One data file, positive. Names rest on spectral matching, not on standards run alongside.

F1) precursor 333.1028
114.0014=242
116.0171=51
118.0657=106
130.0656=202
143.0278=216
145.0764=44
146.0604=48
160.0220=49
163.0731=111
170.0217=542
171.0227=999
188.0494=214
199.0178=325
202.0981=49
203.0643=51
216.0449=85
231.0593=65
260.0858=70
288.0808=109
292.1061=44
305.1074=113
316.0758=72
Ion C15H17N4O3S+, likely [M+H]+ of C15H16N4O3S; structure open. Observed at 3.4 min.
Annotated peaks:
- 114.0014 = C4H4NOS+
- 116.0171 = C4H6NOS+
- 118.0657 = C8H8N+
- 130.0656 = C9H8N+
- 143.0278 = C5H7N2OS+
- 145.0764 = C9H9N2+
- 146.0604 = C9H8NO+
- 160.0220 = C9H6NS+
- 171.0227 = C6H7N2O2S+
- 188.0494 = C6H10N3O2S+
- 199.0178 = C7H7N2O3S+
- 202.0981 = C11H12N3O+
- 203.0643 = C11H11N2S+
- 216.0449 = C7H10N3O3S+
- 231.0593 = C12H11N2OS+
- 260.0858 = C13H14N3OS+ loss of C2H3NO2
- 288.0808 = C14H14N3O2S+ loss of CH3NO
- 305.1074 = C14H17N4O2S+ loss of CO
- 316.0758 = C15H14N3O3S+ loss of NH3

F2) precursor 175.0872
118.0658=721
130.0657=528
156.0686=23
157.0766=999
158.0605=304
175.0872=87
The ion is C10H11N2O+. Possibly formed in the source. Observed at 3.4 min.
Annotated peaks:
- 118.0658 = C8H8N+ loss of C2H3NO
- 130.0657 = C9H8N+ loss of CH3NO
- 157.0766 = C10H9N2+ loss of H2O
- 158.0605 = C10H8NO+ loss of NH3
- 175.0872 = precursor

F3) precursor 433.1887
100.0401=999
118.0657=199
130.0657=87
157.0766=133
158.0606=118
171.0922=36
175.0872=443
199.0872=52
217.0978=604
The ion is C24H25N4O4+. Class: Indoles and derivatives. Observed at 3.4 min.
Annotated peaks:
- 100.0401 = C4H6NO2+
- 118.0657 = C8H8N+
- 130.0657 = C9H8N+
- 157.0766 = C10H9N2+
- 158.0606 = C10H8NO+
- 175.0872 = C10H11N2O+
- 199.0872 = C12H11N2O+
- 217.0978 = C12H13N2O2+

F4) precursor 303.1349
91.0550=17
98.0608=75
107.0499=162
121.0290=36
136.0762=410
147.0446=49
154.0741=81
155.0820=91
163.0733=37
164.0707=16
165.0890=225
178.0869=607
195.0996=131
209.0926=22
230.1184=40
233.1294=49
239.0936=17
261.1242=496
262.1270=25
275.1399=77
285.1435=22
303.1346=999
Ion C16H19N2O4+, likely [M+H]+ of C16H18N2O4; structure open. Observed at 3.5 min.
Annotated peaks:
- 98.0608 = C5H8NO+
- 107.0499 = C7H7O+
- 121.0290 = C7H5O2+
- 136.0762 = C8H10NO+
- 147.0446 = C9H7O2+
- 154.0741 = C7H10N2O2+•
- 155.0820 = C7H11N2O2+
- 178.0869 = C10H12NO2+
- 230.1184 = C14H16NO2+ loss of C2H3NO2
- 233.1294 = C13H17N2O2+ loss of C3H2O2
- 261.1242 = C14H17N2O3+ loss of C2H2O
- 275.1399 = C15H19N2O3+ loss of CO
- 303.1346 = precursor
Candidates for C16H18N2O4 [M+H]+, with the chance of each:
- CC(=O)Oc1ccc(CC2NC(=O)C3CCCN3C2=O)cc1 (in silico), p=0.13
- something else, p=0.87

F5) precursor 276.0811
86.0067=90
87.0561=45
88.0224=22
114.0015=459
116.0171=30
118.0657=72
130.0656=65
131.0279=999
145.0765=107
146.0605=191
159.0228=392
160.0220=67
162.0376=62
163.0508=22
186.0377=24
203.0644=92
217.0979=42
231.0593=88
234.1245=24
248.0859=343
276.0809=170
Ion C13H14N3O2S+, likely [M+H]+ of C13H13N3O2S; structure open. Observed at 3.5 min.
Annotated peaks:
- 86.0067 = C3H4NS+
- 87.0561 = C3H7N2O+
- 114.0015 = C4H4NOS+
- 118.0657 = C8H8N+
- 130.0656 = C9H8N+
- 131.0279 = C4H7N2OS+
- 145.0765 = C9H9N2+
- 146.0605 = C9H8NO+
- 159.0228 = C5H7N2O2S+
- 160.0220 = C9H6NS+
- 162.0376 = C9H8NS+
- 203.0644 = C11H11N2S+ loss of C2H3NO2
- 217.0979 = C12H13N2O2+ loss of CHNS
- 231.0593 = C12H11N2OS+ loss of CH3NO
- 248.0859 = C12H14N3OS+ loss of CO
- 276.0809 = precursor

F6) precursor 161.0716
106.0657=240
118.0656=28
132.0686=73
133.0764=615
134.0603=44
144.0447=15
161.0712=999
Ion C9H9N2O+, likely [M+H]+ of C9H8N2O; structure open. Observed at 3.5 min.
Annotated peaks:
- 106.0657 = C7H8N+ loss of C2HNO
- 118.0656 = C8H8N+ loss of HNCO
- 132.0686 = C8H8N2+•
- 133.0764 = C8H9N2+ loss of CO
- 134.0603 = C8H8NO+ loss of HCN
- 161.0712 = precursor
Candidates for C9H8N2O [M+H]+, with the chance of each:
- N-(1H-indol-3-yl)formamide, O=CNc1c[nH]c2ccccc12, p=0.20
- 4-(1,3-oxazol-5-yl)aniline, Nc1ccc(-c2cnco2)cc1, p=0.04
- something else, p=0.76

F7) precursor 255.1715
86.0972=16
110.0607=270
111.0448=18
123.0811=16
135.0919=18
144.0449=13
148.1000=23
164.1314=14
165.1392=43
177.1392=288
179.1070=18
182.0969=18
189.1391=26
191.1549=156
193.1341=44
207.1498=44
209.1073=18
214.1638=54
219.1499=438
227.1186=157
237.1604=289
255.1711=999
Ion C13H23N2O3+, likely [M+H]+ of C13H22N2O3; structure open. Observed at 3.5 min.
Annotated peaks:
- 110.0607 = C6H8NO+
- 111.0448 = C6H7O2+
- 135.0919 = C8H11N2+
- 165.1392 = C10H17N2+ loss of C3H6O3
- 177.1392 = C11H17N2+ loss of C2H6O3
- 179.1070 = C11H15O2+ loss of C2H8N2O
- 189.1391 = C12H17N2+ loss of CH6O3
- 191.1549 = C12H19N2+ loss of CH2O2 + H2O
- 193.1341 = C11H17N2O+ loss of C2H6O2
- 207.1498 = C12H19N2O+ loss of CH4O2
- 219.1499 = C13H19N2O+ loss of 2 H2O
- 237.1604 = C13H21N2O2+ loss of H2O
- 255.1711 = precursor

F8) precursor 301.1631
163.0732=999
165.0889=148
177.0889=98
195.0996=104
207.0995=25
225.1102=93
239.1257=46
Ion C11H21N6O4+, likely [M+H]+ of C11H20N6O4; structure open. Observed at 3.5 min.
Annotated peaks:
- 163.0732 = C6H7N6+
- 165.0889 = C6H9N6+
- 195.0996 = C7H11N6O+
- 225.1102 = C8H13N6O2+ loss of C3H8O2
- 239.1257 = C9H15N6O2+ loss of C2H6O2
Candidates, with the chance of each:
- COCNc1nc(N(CO)COC)nc(N(CO)COC)n1 as [M+H-H2O]+, p=0.18
- COCNc1nc(NC(C)=O)nc(N(COC)COC)n1 as [M+H]+, p=0.07
- COCN(CO)c1nc(NCO)nc(N(COC)COC)n1 as [M+H-H2O]+, p=0.06
- COCNc1nc(N(C)COC)nc(N(C=O)COC)n1 as [M+H]+, p=0.04
- something else, p=0.65

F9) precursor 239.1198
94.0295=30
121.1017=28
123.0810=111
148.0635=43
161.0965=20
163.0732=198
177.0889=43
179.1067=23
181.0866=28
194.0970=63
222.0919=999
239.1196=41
No confident match or formula. Observed at 3.5 min.

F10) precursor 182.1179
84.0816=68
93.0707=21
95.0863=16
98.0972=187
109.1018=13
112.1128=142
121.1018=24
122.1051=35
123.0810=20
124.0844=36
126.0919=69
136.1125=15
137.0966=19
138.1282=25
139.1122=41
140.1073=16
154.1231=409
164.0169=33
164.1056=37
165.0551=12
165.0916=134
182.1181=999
The ion is C10H16NO2+. Observed at 3.6 min.
Annotated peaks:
- 84.0816 = C5H10N+ loss of C5H6O2
- 93.0707 = C7H9+ loss of C3H7NO2
- 95.0863 = C7H11+ loss of C3H5NO2
- 98.0972 = C6H12N+ loss of C4H4O2
- 112.1128 = C7H14N+ loss of C3H2O2
- 121.1018 = C9H13+ loss of CH3NO2
- 123.0810 = C8H11O+ loss of C2H5NO
- 126.0919 = C7H12NO+ loss of C3H4O
- 137.0966 = C9H13O+ loss of CH3NO
- 138.1282 = C9H16N+ loss of CO2
- 139.1122 = C9H15O+ loss of HNCO
- 154.1231 = C9H16NO+ loss of CO
- 165.0916 = C10H13O2+ loss of NH3
- 182.1181 = precursor

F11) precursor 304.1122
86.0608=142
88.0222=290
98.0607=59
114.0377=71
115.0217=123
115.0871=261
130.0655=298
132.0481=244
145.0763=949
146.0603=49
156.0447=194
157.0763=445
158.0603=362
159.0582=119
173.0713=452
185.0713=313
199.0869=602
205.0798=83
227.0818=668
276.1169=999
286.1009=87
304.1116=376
C15H18N3O2S+ fits the precursor and fragments; [M+H]+ of C15H17N3O2S. Structure not assigned. Observed at 3.6 min.
Annotated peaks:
- 86.0608 = C4H8NO+
- 88.0222 = C3H6NS+
- 98.0607 = C5H8NO+
- 114.0377 = C5H8NS+
- 115.0217 = C5H7OS+
- 115.0871 = C5H11N2O+
- 130.0655 = C9H8N+
- 132.0481 = C5H10NOS+
- 145.0763 = C9H9N2+
- 146.0603 = C9H8NO+
- 156.0447 = C10H6NO+
- 157.0763 = C10H9N2+
- 158.0603 = C10H8NO+
- 173.0713 = C10H9N2O+
- 185.0713 = C11H9N2O+
- 199.0869 = C12H11N2O+
- 205.0798 = C11H13N2S+ loss of C4H5NO2
- 227.0818 = C13H11N2O2+ loss of C2H7NS
- 276.1169 = C14H18N3OS+ loss of CO
- 304.1116 = precursor

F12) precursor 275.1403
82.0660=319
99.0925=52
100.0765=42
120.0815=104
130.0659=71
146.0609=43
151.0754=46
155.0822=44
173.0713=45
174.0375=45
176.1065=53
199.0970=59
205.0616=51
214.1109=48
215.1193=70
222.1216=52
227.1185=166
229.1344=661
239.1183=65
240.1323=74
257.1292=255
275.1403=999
Ion C15H19N2O3+, likely [M+H]+ of C15H18N2O3; structure open. Observed at 3.6 min.
Annotated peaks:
- 82.0660 = C5H8N+
- 99.0925 = C5H11N2+
- 100.0765 = C5H10NO+
- 120.0815 = C8H10N+
- 130.0659 = C9H8N+
- 146.0609 = C9H8NO+
- 151.0754 = C9H11O2+
- 155.0822 = C7H11N2O2+
- 173.0713 = C10H9N2O+
- 205.0616 = C10H9N2O3+ loss of C5H10
- 215.1193 = C13H15N2O+ loss of C2H4O2
- 227.1185 = C14H15N2O+ loss of CH4O2
- 229.1344 = C14H17N2O+ loss of CH2O2
- 239.1183 = C15H15N2O+ loss of 2 H2O
- 257.1292 = C15H17N2O2+ loss of H2O
- 275.1403 = precursor

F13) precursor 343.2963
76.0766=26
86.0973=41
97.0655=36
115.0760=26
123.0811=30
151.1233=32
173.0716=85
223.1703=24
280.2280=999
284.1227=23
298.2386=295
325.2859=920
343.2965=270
The ion is C19H39N2O3+. Observed at 3.6 min.
Annotated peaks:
- 86.0973 = C5H12N+
- 280.2280 = C17H30NO2+ loss of C2H9NO
- 298.2386 = C17H32NO3+ loss of C2H7N
- 325.2859 = C19H37N2O2+ loss of H2O
- 343.2965 = precursor

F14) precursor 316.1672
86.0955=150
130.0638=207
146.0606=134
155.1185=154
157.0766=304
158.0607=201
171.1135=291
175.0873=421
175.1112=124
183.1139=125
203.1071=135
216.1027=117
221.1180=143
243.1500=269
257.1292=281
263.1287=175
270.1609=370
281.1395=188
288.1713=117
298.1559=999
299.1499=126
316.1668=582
Level 3: C17H21N3O3 | [M+H]+ | CC(C)CC1NC(=O)C2CC3(O)c4ccccc4NC3N2C1=O or isomer. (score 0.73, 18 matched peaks). Observed at 3.6 min.
Annotated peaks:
- 146.0606 = C9H8NO+
- 155.1185 = C8H15N2O+
- 157.0766 = C10H9N2+
- 158.0607 = C10H8NO+
- 171.1135 = C8H15N2O2+
- 175.0873 = C10H11N2O+
- 183.1139 = C9H15N2O2+
- 243.1500 = C15H19N2O+ loss of C2H3NO2
- 270.1609 = C16H20N3O+ loss of CH2O2
- 288.1713 = C16H22N3O2+ loss of CO
- 298.1559 = C17H20N3O2+ loss of H2O
- 316.1668 = precursor

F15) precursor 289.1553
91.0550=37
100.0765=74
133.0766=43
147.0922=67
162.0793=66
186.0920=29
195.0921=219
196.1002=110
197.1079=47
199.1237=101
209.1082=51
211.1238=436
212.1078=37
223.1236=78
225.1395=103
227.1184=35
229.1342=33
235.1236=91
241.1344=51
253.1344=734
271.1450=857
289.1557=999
Ion C16H21N2O3+, likely [M+H]+ of C16H20N2O3; structure open. Observed at 3.6 min.
Annotated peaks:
- 91.0550 = C7H7+
- 100.0765 = C5H10NO+
- 133.0766 = C8H9N2+
- 147.0922 = C9H11N2+
- 195.0921 = C13H11N2+ loss of C3H10O3
- 196.1002 = C13H12N2+•
- 197.1079 = C13H13N2+ loss of C3H8O3
- 199.1237 = C13H15N2+ loss of C3H6O3
- 209.1082 = C14H13N2+ loss of C2H8O3
- 211.1238 = C14H15N2+ loss of C2H6O3
- 212.1078 = C14H14NO+ loss of C2H7NO2
- 223.1236 = C15H15N2+ loss of CH6O3
- 225.1395 = C15H17N2+ loss of CH2O2 + H2O
- 227.1184 = C14H15N2O+ loss of C2H6O2
- 235.1236 = C16H15N2+ loss of 3 H2O
- 241.1344 = C15H17N2O+ loss of CH4O2
- 253.1344 = C16H17N2O+ loss of 2 H2O
- 271.1450 = C16H19N2O2+ loss of H2O
- 289.1557 = precursor
Candidates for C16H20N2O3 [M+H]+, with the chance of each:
- OCC(O)C(O)Cc1cnc(CCc2ccccc2)cn1 (in silico), p=0.14
- OC1Cn2cc(CCCc3ccccc3)nc2C(O)C1O, p=0.08
- OCC1C(O)C(O)Cc2nc(CCc3ccccc3)cn21, p=0.03
- something else, p=0.75

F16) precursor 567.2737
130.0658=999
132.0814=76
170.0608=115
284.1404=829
The ion is C32H35N6O4+. Observed at 3.6 min.
Annotated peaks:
- 130.0658 = C9H8N+
- 132.0814 = C9H10N+
- 170.0608 = C11H8NO+
- 284.1404 = C16H18N3O2+

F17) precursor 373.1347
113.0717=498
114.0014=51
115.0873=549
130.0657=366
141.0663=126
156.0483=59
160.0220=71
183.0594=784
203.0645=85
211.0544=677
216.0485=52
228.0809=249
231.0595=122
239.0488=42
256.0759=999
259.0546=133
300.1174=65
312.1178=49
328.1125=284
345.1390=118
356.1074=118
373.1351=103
Ion C18H21N4O3S+, likely [M+H]+ of C18H20N4O3S; structure open. Observed at 3.6 min.
Annotated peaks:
- 113.0717 = C5H9N2O+
- 114.0014 = C4H4NOS+
- 115.0873 = C5H11N2O+
- 130.0657 = C9H8N+
- 141.0663 = C6H9N2O2+
- 156.0483 = C7H10NOS+
- 160.0220 = C9H6NS+
- 183.0594 = C8H11N2OS+
- 203.0645 = C11H11N2S+
- 216.0485 = C12H10NOS+
- 231.0595 = C12H11N2OS+
- 239.0488 = C10H11N2O3S+
- 256.0759 = C10H14N3O3S+
- 259.0546 = C13H11N2O2S+
- 300.1174 = C16H18N3OS+ loss of C2H3NO2
- 312.1178 = C17H18N3OS+ loss of CH3NO2
- 328.1125 = C17H18N3O2S+ loss of CH3NO
- 345.1390 = C17H21N4O2S+ loss of CO
- 356.1074 = C18H18N3O3S+ loss of NH3
- 373.1351 = precursor

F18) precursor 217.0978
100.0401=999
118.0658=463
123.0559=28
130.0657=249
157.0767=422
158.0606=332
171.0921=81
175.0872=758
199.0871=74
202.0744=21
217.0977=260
Ion C12H13N2O2+, likely [M+H]+ of C12H12N2O2; structure open. Observed at 3.6 min.
Annotated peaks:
- 100.0401 = C4H6NO2+
- 118.0658 = C8H8N+ loss of C4H5NO2
- 130.0657 = C9H8N+ loss of C3H5NO2
- 157.0767 = C10H9N2+ loss of C2H4O2
- 158.0606 = C10H8NO+ loss of C2H5NO
- 171.0921 = C11H11N2+ loss of CH2O2
- 175.0872 = C10H11N2O+ loss of C2H2O
- 199.0871 = C12H11N2O+ loss of H2O
- 217.0977 = precursor
Candidates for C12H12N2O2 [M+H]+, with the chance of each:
- N-Acetyl-beta-oxotryptamine, CC(=O)NCC(=O)c1c[nH]c2ccccc12, p=0.41
- N-[(1S)-1-(1H-indol-3-yl)-2-oxoethyl]acetamide, CC(=O)NC(C=O)c1c[nH]c2ccccc12, p=0.04
- something else, p=0.55

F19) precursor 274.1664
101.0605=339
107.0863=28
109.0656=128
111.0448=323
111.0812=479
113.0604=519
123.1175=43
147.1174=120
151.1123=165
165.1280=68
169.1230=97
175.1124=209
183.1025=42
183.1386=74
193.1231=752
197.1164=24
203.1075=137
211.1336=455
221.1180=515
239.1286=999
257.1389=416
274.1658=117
Ion C13H24NO5+, likely [M+NH4]+ of C13H20O5; structure open. Observed at 3.6 min.
Annotated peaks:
- 101.0605 = C5H9O2+
- 109.0656 = C7H9O+
- 111.0448 = C6H7O2+
- 111.0812 = C7H11O+
- 113.0604 = C6H9O2+
- 123.1175 = C9H15+
- 147.1174 = C11H15+
- 151.1123 = C10H15O+
- 165.1280 = C11H17O+
- 169.1230 = C10H17O2+
- 175.1124 = C12H15O+ loss of CH9NO4
- 183.1025 = C10H15O3+ loss of C3H9NO2
- 183.1386 = C11H19O2+ loss of C2H5NO3
- 193.1231 = C12H17O2+ loss of CH7NO3
- 203.1075 = C13H15O2+ loss of H9NO3
- 211.1336 = C12H19O3+ loss of CH5NO2
- 221.1180 = C13H17O3+ loss of 2 H2O + NH3
- 239.1286 = C13H19O4+ loss of H2O + NH3
- 257.1389 = C13H21O5+ loss of NH3
- 274.1658 = precursor
Candidates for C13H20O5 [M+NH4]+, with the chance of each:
- CC1CC(C)(C2OC(=O)C(C)C(O)C2C)OC1=O, p=0.37
- CC(=O)C1(C)CC2(O)CC(C)(C(C)=O)OC2(C)O1, p=0.08
- something else, p=0.55

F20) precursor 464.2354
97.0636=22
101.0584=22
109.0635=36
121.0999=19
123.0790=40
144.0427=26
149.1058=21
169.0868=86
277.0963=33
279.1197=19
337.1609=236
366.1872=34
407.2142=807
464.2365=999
No annotation. Observed at 3.7 min.

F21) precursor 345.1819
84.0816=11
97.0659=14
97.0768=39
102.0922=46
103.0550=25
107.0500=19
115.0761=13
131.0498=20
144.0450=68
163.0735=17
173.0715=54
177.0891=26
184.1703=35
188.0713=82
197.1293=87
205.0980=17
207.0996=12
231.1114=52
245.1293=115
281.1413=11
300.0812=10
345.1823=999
Ion C19H25N2O4+, likely [M+H]+ of C19H24N2O4; structure open. Observed at 3.7 min.
Annotated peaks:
- 84.0816 = C5H10N+
- 97.0659 = C6H9O+
- 97.0768 = C5H9N2+
- 102.0922 = C5H12NO+
- 103.0550 = C8H7+
- 107.0500 = C7H7O+
- 115.0761 = C6H11O2+
- 131.0498 = C9H7O+
- 144.0450 = C9H6NO+
- 173.0715 = C10H9N2O+
- 188.0713 = C11H10NO2+
- 197.1293 = C10H17N2O2+
- 205.0980 = C11H13N2O2+
- 245.1293 = C14H17N2O2+
- 345.1823 = precursor

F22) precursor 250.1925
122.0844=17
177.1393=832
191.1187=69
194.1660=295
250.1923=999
Ion C14H24N3O+, likely [M+H]+ of C14H23N3O; structure open. Observed at 3.7 min.
Annotated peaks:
- 177.1393 = C11H17N2+ loss of C3H7NO
- 191.1187 = C11H15N2O+ loss of C3H9N
- 194.1660 = C11H20N3+ loss of C3H4O
- 250.1923 = precursor

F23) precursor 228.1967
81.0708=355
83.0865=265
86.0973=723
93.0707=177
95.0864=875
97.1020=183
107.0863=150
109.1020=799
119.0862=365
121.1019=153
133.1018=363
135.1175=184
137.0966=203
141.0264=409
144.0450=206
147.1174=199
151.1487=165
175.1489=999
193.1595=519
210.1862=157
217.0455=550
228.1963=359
The ion is C13H26NO2+. Observed at 3.7 min.
Annotated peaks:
- 81.0708 = C6H9+
- 83.0865 = C6H11+
- 86.0973 = C5H12N+
- 93.0707 = C7H9+
- 95.0864 = C7H11+
- 97.1020 = C7H13+
- 107.0863 = C8H11+
- 109.1020 = C8H13+
- 119.0862 = C9H11+
- 121.1019 = C9H13+
- 133.1018 = C10H13+ loss of C3H13NO2
- 135.1175 = C10H15+ loss of C3H11NO2
- 147.1174 = C11H15+ loss of C2H11NO2
- 151.1487 = C11H19+ loss of C2H7NO2
- 175.1489 = C13H19+ loss of 2 H2O + NH3
- 193.1595 = C13H21O+ loss of H2O + NH3
- 210.1862 = C13H24NO+ loss of H2O
- 228.1963 = precursor

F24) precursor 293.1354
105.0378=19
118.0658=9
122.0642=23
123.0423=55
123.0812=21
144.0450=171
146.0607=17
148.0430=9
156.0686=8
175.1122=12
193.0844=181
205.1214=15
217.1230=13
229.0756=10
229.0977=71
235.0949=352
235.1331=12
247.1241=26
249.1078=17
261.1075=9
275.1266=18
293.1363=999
No annotation. Observed at 3.7 min.

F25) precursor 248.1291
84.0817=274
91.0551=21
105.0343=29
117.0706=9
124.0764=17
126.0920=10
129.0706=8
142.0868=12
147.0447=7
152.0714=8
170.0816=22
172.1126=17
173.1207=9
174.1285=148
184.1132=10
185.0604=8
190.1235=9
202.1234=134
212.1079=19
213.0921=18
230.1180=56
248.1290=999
Ion C14H18NO3+, likely [M+H]+ of C14H17NO3; structure open. Observed at 3.7 min.
Annotated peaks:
- 84.0817 = C5H10N+
- 91.0551 = C7H7+
- 105.0343 = C7H5O+
- 124.0764 = C7H10NO+
- 142.0868 = C7H12NO2+
- 170.0816 = C8H12NO3+ loss of C6H6
- 172.1126 = C12H14N+ loss of C2H4O3
- 174.1285 = C12H16N+ loss of C2H2O3
- 202.1234 = C13H16NO+ loss of CH2O2
- 212.1079 = C14H14NO+ loss of 2 H2O
- 213.0921 = C14H13O2+ loss of H2O + NH3
- 230.1180 = C14H16NO2+ loss of H2O
- 248.1290 = precursor

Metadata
Listed for the study as a whole: Epicoccum, Bacillus
MS platform: Q Exactive
Preparation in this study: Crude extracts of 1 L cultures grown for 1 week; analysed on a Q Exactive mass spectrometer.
Material: crude extract of culture
Time: 1 week
Project: Florida Citrus Strains crude extracts - 02212020
